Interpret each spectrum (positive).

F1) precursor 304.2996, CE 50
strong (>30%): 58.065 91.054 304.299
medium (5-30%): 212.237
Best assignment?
Ion formula C21H38N+; adduct and structure open. Likely class: Benzene and substituted derivatives. Estimated probability 1.00. It comes off at 0.0 min.
Peak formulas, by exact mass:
  304.299 = C21H38N+ (precursor)
  212.237 = C14H30N+ (C7H8 lost)
  91.054 = C7H7+
  58.065 = C3H8N+

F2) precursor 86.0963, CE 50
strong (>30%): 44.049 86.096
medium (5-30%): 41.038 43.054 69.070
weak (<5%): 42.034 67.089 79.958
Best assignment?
Ion formula C5H12N+; adduct and structure open. May be an in-source fragment. Estimated probability 1.00. It comes off at 0.0 min.
Peak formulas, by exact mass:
  86.096 = C5H12N+ (precursor)
  69.070 = C5H9+ (NH3 lost)
  44.049 = C2H6N+ (C3H6 lost)
  43.054 = C3H7+ (C2H5N lost)
  42.034 = C2H4N+ (C3H8 lost)
  41.038 = C3H5+ (C2H7N lost)

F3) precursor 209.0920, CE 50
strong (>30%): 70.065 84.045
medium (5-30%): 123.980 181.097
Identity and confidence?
Ion formula C10H13N2O3+; adduct and structure open. Likely class: Carboxylic acids and derivatives. Estimated probability 1.00. It comes off at 0.1 min.
Candidates, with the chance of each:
  21% 1,7-diazatricyclo[7.3.0.03,7]dodecane-2,6,8-trione, O=C1C2CCC(=O)N2C(=O)C2CCCN12 as [M+H]+
  10% Cyclo(Pro-Glu), O=C(O)CCC1NC(=O)C2CCCN2C1=O as [M+H-H2O]+
  6% PyroGlu-Pro, O=C1CCC(C(=O)N2CCCC2C(=O)O)N1 as [M+H-H2O]+
  63% none of these
Peak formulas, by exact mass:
  181.097 = C9H13N2O2+ (CO lost)
  84.045 = C4H6NO+
  70.065 = C4H8N+

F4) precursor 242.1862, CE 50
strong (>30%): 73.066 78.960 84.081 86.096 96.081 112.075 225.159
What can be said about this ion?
Ion formula C12H24N3O2+; adduct and structure open. Estimated probability 0.99. It comes off at 0.1 min.
Peak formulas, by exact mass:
  225.159 = C12H21N2O2+ (NH3 lost)
  112.075 = C6H10NO+
  96.081 = C6H10N+
  86.096 = C5H12N+
  84.081 = C5H10N+

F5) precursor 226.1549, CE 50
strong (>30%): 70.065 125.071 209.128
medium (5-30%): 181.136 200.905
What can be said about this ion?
C11H20N3O2+; most likely C11H19N3O2 as [M+H]+. No structure assigned. Likely class: Carboxylic acids and derivatives. Estimated probability 0.85. It comes off at 0.1 min.
Peak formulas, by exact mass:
  209.128 = C11H17N2O2+ (NH3 lost)
  125.071 = C6H9N2O+
  70.065 = C4H8N+

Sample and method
Acquired on: Thermo Orbitrap Exploris 240
This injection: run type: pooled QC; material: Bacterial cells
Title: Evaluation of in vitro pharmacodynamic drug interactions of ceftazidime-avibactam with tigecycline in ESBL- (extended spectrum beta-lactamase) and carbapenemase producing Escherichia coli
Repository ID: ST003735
